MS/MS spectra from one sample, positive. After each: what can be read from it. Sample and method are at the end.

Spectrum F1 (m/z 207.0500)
68.9977|41 = C3HO2+, 87.0077|5 = C3H3O3+, 101.0235|93 = C4H5O3+, 103.0244|3, 111.0074|100 = C5H3O3+ loss of C2H8O4, 112.0126|4, 115.0017|4 = C4H3O4+ loss of C3H8O3, 116.0155|3, 119.0337|22, 125.0232|13 = C6H5O3+ loss of CH6O4, 129.0179|37 = C5H5O4+ loss of C2H6O3, 139.0020|87, 140.0052|3, 143.0343|46 = C6H7O4+ loss of CH2O2 + H2O, 153.0181|5 = C7H5O4+ loss of 3 H2O, 157.0134|4 = C6H5O5+ loss of CH6O2, 161.0301|3
Call: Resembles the [M+H]+ spectrum of Citric acid (O=C(O)CC(O)(CC(=O)O)C(=O)O, m/z 193.0343); the precursor differs by +CH2. (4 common, 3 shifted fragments) Likely C7H10O7, observed as [M+H]+. The scaffold is a hypothesis. Retention 0.4 min.

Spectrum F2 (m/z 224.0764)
68.9976|5 = C3HO2+, 91.0535|6, 101.0235|71 = C4H5O3+, 102.0261|5, 111.0065|38 = C5H3O3+, 119.0323|15, 125.0235|4 = C6H5O3+ loss of CH9NO4, 129.0161|26, 139.0028|34, 140.0067|4, 143.0331|100 = C6H7O4+ loss of CH7NO3
Call: Likely formula C7H10O7 ([M+NH4]+, ion C7H14NO7+). Class: Carboxylic acids and derivatives. Retention 0.5 min.
Chance of each structure for C7H10O7 [M+NH4]+: 0.27 3-Hydroxy-3-(methoxycarbonyl)pentanedioic acid, COC(=O)C(O)(CC(=O)O)CC(=O)O; 0.07 2-hydroxy-2-(2-methoxy-2-oxoethyl)butanedioic acid, COC(=O)CC(O)(CC(=O)O)C(=O)O; 0.66 something else

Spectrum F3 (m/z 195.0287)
93.0333|3, 94.0408|2, 107.0504|8, 111.0440|25 = C6H7O2+ loss of C3O3, 121.0284|45 = C7H5O2+ loss of C2H2O3, 122.0320|2, 135.0446|2, 139.0389|100 = C7H7O3+ loss of C2O2, 140.0422|6, 149.0219|9, 167.0354|3, 177.0206|2, 195.0288|45 = precursor
Call: Likely formula C9H6O5 ([M+H]+, ion C9H7O5+). Retention 0.8 min.
Chance of each structure for C9H6O5 [M+H]+: 0.07 3,6,7-Trihydroxycoumarin, O=c1oc2cc(O)c(O)cc2cc1O; 0.05 3,7,8-trihydroxychromen-2-one, O=c1oc2c(O)c(O)ccc2cc1O; 0.88 something else

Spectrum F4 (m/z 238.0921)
68.9991|5, 87.0057|6, 98.0138|5, 101.9971|3, 105.0172|3, 111.0067|55 = C5H3O3+, 112.0101|3, 115.0051|6, 115.0390|45 = C5H7O3+, 116.0458|4, 120.0074|11, 122.9758|3, 124.9936|4, 129.0173|55 = C5H5O4+, 133.0497|43 = C5H9O4+, 134.0041|6, 139.0017|86, 140.0001|3, 140.9858|6, 143.0028|3, 147.0266|3, 157.0114|11, 157.0492|100 = C7H9O4+ loss of CH7NO3, 158.0524|5, 158.9944|4, 161.0115|3, 177.0094|4, 185.0447|3
Call: Likely formula C8H12O7 ([M+NH4]+, ion C8H16NO7+). Class: Carboxylic acids and derivatives. Retention 0.9 min.
Chance of each structure for C8H12O7 [M+NH4]+: 0.24 2-(2-ethoxy-2-oxoethyl)-2-hydroxybutanedioic acid, CCOC(=O)CC(O)(CC(=O)O)C(=O)O; 0.06 3-ethoxycarbonyl-3-hydroxypentanedioic acid, CCOC(=O)C(O)(CC(=O)O)CC(=O)O; 0.70 something else

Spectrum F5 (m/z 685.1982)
85.0290|2, 127.0383|3, 145.0494|7 = C6H9O4+, 163.0388|100 = C9H7O3+, 164.0423|10, 181.0491|65 = C9H9O4+, 182.0529|8, 622.0281|6
Call: Composition C30H37O18+; not identified further. Retention 1.9 min.
Chance of each structure for C15H18O9 [2M+H]+: 0.30 Caffeic acid hexoside, O=C(C=Cc1ccc(O)c(O)c1)OC1OC(CO)C(O)C(O)C1O; 0.06 O=C(O)C=Cc1ccc(O)cc1OC1OC(CO)C(O)C(O)C1O; 0.04 O=C(C=Cc1ccc(O)cc1O)OC1OC(CO)C(O)C(O)C1O (in silico); 0.60 something else

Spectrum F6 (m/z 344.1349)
85.0304|4, 97.0266|4, 117.0340|3, 119.0493|7 = C8H7O+, 135.0435|14 = C8H7O2+, 145.0273|8 = C9H5O2+, 147.0433|100 = C9H7O2+, 148.0472|11, 163.0391|65 = C9H7O3+, 164.0418|10, 165.0541|16 = C9H9O3+, 181.0515|6, 219.0155|3, 221.0113|3
Call: Likely formula C15H18O8 ([M+NH4]+, ion C15H22NO8+). Retention 2.0 min.

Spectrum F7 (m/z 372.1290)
117.0333|5 = C8H5O+, 124.9894|3, 135.0431|14 = C8H7O2+, 145.0278|12 = C9H5O2+, 163.0387|100 = C9H7O3+, 164.0420|8, 231.0179|3, 237.0071|2, 249.0272|3, 255.0173|5, 273.0278|8
Call: Likely formula C16H18O9 ([M+NH4]+, ion C16H22NO9+). Class: Cinnamic acids and derivatives. Retention 2.3 min.
Chance of each structure for C16H18O9 [M+NH4]+: 0.10 Chlorogenic Acid, O=C(C=Cc1ccc(O)c(O)c1)OC1CC(O)(C(=O)O)CC(O)C1O; 0.90 something else

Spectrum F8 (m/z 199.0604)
65.0409|2, 81.0342|3, 92.0244|4, 95.0498|8 = C6H7O+, 97.0281|16 = C5H5O2+, 105.0451|2, 107.0125|5, 108.0208|4, 109.0256|2, 111.0439|6 = C6H7O2+ loss of C3H4O3, 120.0198|5, 121.0309|3, 125.0230|90 = C6H5O3+ loss of C3H6O2, 126.0267|4, 137.0230|7, 139.0395|4, 140.0469|100 = C7H8O3+•, 141.0479|6, 181.0494|8 = C9H9O4+ loss of H2O
Call: C9H10O5, [M+H]+: Syringic acid or an isomer (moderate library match). COc1cc(C(=O)O)cc(OC)c1O. Retention 2.8 min.

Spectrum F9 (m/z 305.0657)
147.0449|13, 161.0599|34 = C10H9O2+, 163.0389|16 = C9H7O3+, 189.0552|38 = C11H9O3+, 191.0332|73 = C10H7O4+, 192.0408|31 = C10H8O4+•, 203.0318|16, 204.0037|14, 207.0643|39 = C11H11O4+ loss of C4H2O3, 217.0500|43 = C12H9O4+ loss of C3H4O3, 219.0280|97 = C11H7O5+ loss of C4H6O2, 220.0348|33 = C11H8O5+•, 231.0280|15 = C12H7O5+ loss of C3H6O2, 232.0002|14, 233.0086|15, 234.0520|51 = C12H10O5+•, 235.0594|44 = C12H11O5+ loss of C3H2O2, 237.0386|34 = C11H9O6+ loss of C4H4O, 245.0444|39 = C13H9O5+ loss of C2H4O2, 247.0236|80 = C12H7O6+ loss of C3H6O, 248.0271|18, 249.0750|20 = C13H13O5+ loss of C2O2, 261.0392|100 = C13H9O6+ loss of C2H4O, 262.0459|19 = C13H10O6+•, 276.0627|17 = C14H12O6+•, 287.0562|18, 290.0424|77 = C14H10O7+•, 305.0638|23 = precursor
Call: Composition C15H13O7+; not identified further. Retention 3.0 min.

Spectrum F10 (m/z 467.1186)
189.0529|3, 207.0654|4 = C11H11O4+, 217.0509|2, 219.0287|12 = C11H7O5+, 220.0363|3, 231.0269|3, 235.0600|15 = C12H11O5+, 236.0640|3, 237.0377|5 = C11H9O6+, 245.0439|10 = C13H9O5+, 246.0492|2, 247.0239|28 = C12H7O6+, 248.0264|4, 249.0771|3, 259.0571|3, 261.0383|3, 263.0547|8 = C13H11O6+, 265.0333|4, 276.0636|3, 277.0700|7 = C14H13O6+, 287.0549|22 = C15H11O6+, 288.0585|4, 290.0421|30 = C14H10O7+•, 291.0450|5, 305.0650|100 = C15H13O7+, 306.0696|17
Call: Likely formula C21H22O12 ([M+H]+, ion C21H23O12+). Retention 3.0 min.

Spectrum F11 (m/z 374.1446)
86.0987|8, 145.0270|30, 150.0577|5, 177.0547|100 = C10H9O3+, 178.0557|8, 195.0651|17 = C10H11O4+
Call: Likely formula C16H20O9 ([M+NH4]+, ion C16H24NO9+). Class: Organooxygen compounds. Retention 3.0 min.
Chance of each structure for C16H20O9 [M+NH4]+: 0.59 COc1cc(C=CC(=O)O)ccc1OC1OC(CO)C(O)C(O)C1O; 0.12 Feruloyl Hexoside, COc1cc(C=CC(=O)OC2OC(CO)C(O)C(O)C2O)ccc1O; 0.29 something else

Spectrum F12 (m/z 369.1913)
81.0708|2, 85.0273|3, 95.0858|10 = C7H11+, 109.1022|6, 117.0333|5 = C8H5O+, 121.1009|2, 127.0387|4, 133.1023|2, 135.0810|3, 145.0286|49 = C9H5O2+, 145.0982|2, 146.0325|5, 147.1165|3, 149.0616|8, 149.0960|12 = C10H13O+, 151.1109|6 = C10H15O+, 151.1473|9 = C11H19+, 161.1318|2, 163.1118|4 = C11H15O+, 164.1146|2, 169.1585|11 = C11H21O+, 170.1601|2, 177.0540|100 = C10H9O3+, 178.0560|7, 179.1059|2, 189.1263|8 = C13H17O+, 191.1432|9 = C13H19O+, 207.1385|9 = C13H19O2+
Call: Likely formula C19H28O7 ([M+H]+, ion C19H29O7+). Class: Cinnamic acids and derivatives. Retention 3.4 min.

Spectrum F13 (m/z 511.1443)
139.0383|11 = C7H7O3+, 167.0333|2, 177.0188|2, 181.0493|100 = C9H9O4+, 182.0530|10, 195.0292|8 = C9H7O5+, 195.0652|3, 223.0595|37 = C11H11O5+, 224.0635|5, 247.0603|4, 290.0429|5, 305.0658|19 = C15H13O7+, 306.0692|3, 331.0814|5 = C17H15O7+, 349.0917|13 = C17H17O8+, 350.0974|2
Call: Likely formula C23H26O13 ([M+H]+, ion C23H27O13+). Retention 3.6 min.
Chance of each structure for C23H26O13 [M+H]+: 0.10 COc1cc(C(=O)C(=Cc2c(O)cc(O)cc2O)OC2OC(CO)C(O)C(O)C2O)cc(OC)c1O; 0.90 something else

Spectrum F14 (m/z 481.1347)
139.0387|10 = C7H7O3+, 177.0178|3, 181.0493|100 = C9H9O4+, 182.0531|10, 195.0291|8 = C9H7O5+, 223.0596|17 = C11H11O5+, 224.0637|3, 247.0591|2, 331.0825|3, 349.0914|15 = C17H17O8+
Call: Likely formula C22H24O12 ([M+H]+, ion C22H25O12+). Retention 3.7 min.

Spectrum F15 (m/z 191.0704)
89.0398|16, 90.0463|9, 91.0542|37 = C7H7+, 102.0461|16 = C8H6+•, 103.0528|22, 104.0602|7, 105.0336|37 = C7H5O+ loss of C4H6O2, 105.0681|7, 117.0332|25 = C8H5O+ loss of C3H6O2, 118.0413|25 = C8H6O+•, 119.0488|77 = C8H7O+ loss of C3H4O2, 120.0557|26 = C8H8O+•, 129.0694|6 = C10H9+ loss of CH2O3, 131.0487|14 = C9H7O+ loss of C2H4O2, 132.0566|100 = C9H8O+•, 133.0281|76 = C8H5O2+ loss of C3H6O, 133.0659|13, 145.0269|9, 147.0430|60 = C9H7O2+ loss of C2H4O, 148.0508|96 = C9H8O2+•, 149.0574|13, 154.0268|6, 160.0501|9, 163.0752|82 = C10H11O2+ loss of CO, 164.0747|6, 174.0626|5, 176.0469|10, 191.0698|21 = precursor
Call: Composition C11H11O3+; not identified further. Class: Cinnamic acids and derivatives. Retention 3.7 min.

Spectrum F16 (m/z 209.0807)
78.0472|3, 89.0377|3 = C7H5+, 91.0544|14 = C7H7+ benzyl/tropylium, 102.0470|6, 103.0549|12 = C8H7+, 105.0331|10 = C7H5O+, 105.0710|5, 117.0331|6 = C8H5O+ loss of C3H8O3, 118.0407|11 = C8H6O+•, 119.0488|35 = C8H7O+ loss of C3H6O3, 120.0565|14 = C8H8O+•, 121.0648|4 = C8H9O+ loss of C3H4O3, 130.0413|4, 131.0495|6 = C9H7O+ loss of C2H6O3, 132.0555|41, 133.0279|36 = C8H5O2+ loss of C3H8O2, 133.0640|12 = C9H9O+ loss of C2H4O3, 133.1001|3, 145.0267|4, 147.0434|25 = C9H7O2+ coumaroyl acylium, 148.0517|68 = C9H8O2+•, 149.0558|5, 160.0497|8, 163.0750|100 = C10H11O2+ loss of CH2O2, 164.0775|9, 176.0471|13 = C10H8O3+•, 191.0704|59 = C11H11O3+ loss of H2O, 192.0730|4
Call: Neutral formula C11H12O4 ([M+H]+); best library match 3,4-Dimethoxycinnamic acid, SMILES COc1ccc(C=CC(=O)O)cc1OC. Belongs to Phenylpropanoids and polyketides / Cinnamic acids and derivatives. Retention 3.7 min.

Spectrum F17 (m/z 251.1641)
79.0551|9, 83.0485|13 = C5H7O+, 91.0545|20 = C7H7+, 93.0695|27 = C7H9+, 97.0645|12 = C6H9O+, 105.0690|27 = C8H9+, 107.0855|42 = C8H11+, 109.0647|9 = C7H9O+, 111.0802|56 = C7H11O+, 116.0614|8, 119.0855|58 = C9H11+, 121.0648|18 = C8H9O+, 121.1003|40 = C9H13+, 123.0808|18 = C8H11O+, 125.0955|75 = C8H13O+, 131.0858|26 = C10H11+, 133.0990|29, 135.0798|19 = C9H11O+, 139.0752|36 = C8H11O2+, 143.0856|11, 145.1001|32 = C11H13+, 149.0956|75 = C10H13O+, 149.1320|10 = C11H17+, 153.0905|100 = C9H13O2+ loss of C6H10O, 154.0955|13, 155.1039|10, 159.1177|10, 175.1477|9 = C13H19+ loss of C2H4O3
Call: Likely formula C15H22O3 ([M+H]+, ion C15H23O3+). Retention 3.8 min.
Chance of each structure for C15H22O3 [M+H]+: 0.24 2-cis,4-trans-xanthoxin, CC(C=CC12OC1(C)CC(O)CC2(C)C)=CC=O; 0.04 CC(C=CO)=CCC1(O)C(C)=CC(=O)CC1(C)C; 0.72 something else

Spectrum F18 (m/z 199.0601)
65.0386|3 = C5H5+, 92.0276|3, 95.0489|6 = C6H7O+, 97.0278|14 = C5H5O2+, 107.0124|3, 108.0207|4, 109.0201|2, 110.0331|3, 111.0424|6, 120.0211|2, 121.0284|4 = C7H5O2+ loss of C2H6O3, 125.0232|66 = C6H5O3+ loss of C3H6O2, 126.0264|4, 137.0231|2, 139.0365|2, 140.0468|100 = C7H8O3+•, 141.0504|6, 181.0486|5 = C9H9O4+ loss of H2O
Call: Level 3: C9H10O5 | [M+H]+ | Syringic acid or isomer | COc1cc(C(=O)O)cc(OC)c1O. Retention 3.9 min.

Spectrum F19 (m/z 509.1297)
286.0474|2, 287.0543|4, 303.0503|24 = C15H11O7+, 304.0535|4, 315.0501|3, 332.0528|4, 347.0767|100 = C17H15O8+, 348.0801|20, 349.0825|3
Call: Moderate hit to Syringetin-3-O-glucoside, COc1cc(-c2oc3cc(O)cc(O)c3c(=O)c2OC2OC(CO)C(O)C(O)C2O)cc(OC)c1O; C23H24O13 as [M+H]+. The formula is firmer than the structure. Retention 4.1 min.

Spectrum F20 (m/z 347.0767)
139.0396|13, 153.0170|31 = C7H5O4+, 153.0550|7 = C8H9O3+, 154.0603|5, 165.0174|4 = C8H5O4+, 219.0306|4, 230.0553|6, 244.0352|8, 258.0536|31, 259.0600|9 = C14H11O5+ loss of C3H4O3, 269.0431|8 = C15H9O5+ loss of C2H6O3, 273.0345|4, 284.0310|4, 285.0410|14, 286.0461|37 = C15H10O6+•, 287.0553|43 = C15H11O6+ loss of C2H4O2, 288.0586|5, 289.0357|9, 291.0865|5 = C15H15O6+ loss of C2O2, 303.0479|15 = C15H11O7+ loss of C2H4O, 304.0533|6, 314.0410|11 = C16H10O7+•, 315.0488|23 = C16H11O7+ loss of CH4O, 316.0573|6, 317.0328|9, 331.0455|41 = C16H11O8+ loss of CH4, 332.0515|28 = C16H12O8+•, 347.0770|100 = precursor
Call: C17H14O8, [M+H]+: Syringetin or an isomer (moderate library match). COc1cc(-c2oc3cc(O)cc(O)c3c(=O)c2O)cc(OC)c1O May be an in-source fragment of F19. Retention 4.1 min.

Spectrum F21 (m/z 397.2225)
85.0292|8, 95.0490|8 = C6H7O+, 95.0866|8, 105.0651|9, 107.0874|8, 109.0280|10 = C6H5O2+, 119.0822|8, 121.1003|11 = C9H13+, 127.0434|11, 131.0827|8, 133.1015|12 = C10H13+, 135.1181|10, 137.0947|10, 143.0876|10, 145.0501|11 = C6H9O4+, 147.0810|12 = C10H11O+, 147.1176|9, 149.0958|41 = C10H13O+, 157.0999|10 = C12H13+, 161.0957|32 = C11H13O+, 162.1027|32 = C11H14O+•, 163.1095|11, 179.1052|33 = C11H15O2+, 199.1486|12 = C15H19+, 217.1582|100 = C15H21O+, 218.1628|19, 395.1996|9, 397.2252|12 = precursor
Call: Composition C21H33O7+; not identified further. Retention 4.1 min.

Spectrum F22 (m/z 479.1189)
85.0293|2, 97.0284|2 = C5H5O2+, 127.0394|3 = C6H7O3+, 302.0428|7, 317.0659|100 = C16H13O7+, 318.0700|20, 333.0607|69, 334.0638|13, 335.0676|3
Call: Level 3: C22H22O12 | [M+H]+ | Isorhamnetin-3-O-glucoside or isomer | COc1cc(-c2oc3cc(O)cc(O)c3c(=O)c2OC2OC(CO)C(O)C(O)C2O)ccc1O. Compound class: Phenylpropanoids and polyketides > Flavonoids. Retention 4.1 min.

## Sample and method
Source given for the study: food metagenome
Mass spectrometer: maXis
Study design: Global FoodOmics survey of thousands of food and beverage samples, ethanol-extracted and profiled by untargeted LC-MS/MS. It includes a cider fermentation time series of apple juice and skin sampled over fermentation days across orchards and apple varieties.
Sample metadata: material: food; extract: ethanol-water; method: C18 reverse phase, positive ESI, maXis Impact HD
Dataset: GFOP - Food - Plate1-26;28
Tags: Food, Global FoodOmics, GFOP, Beverage
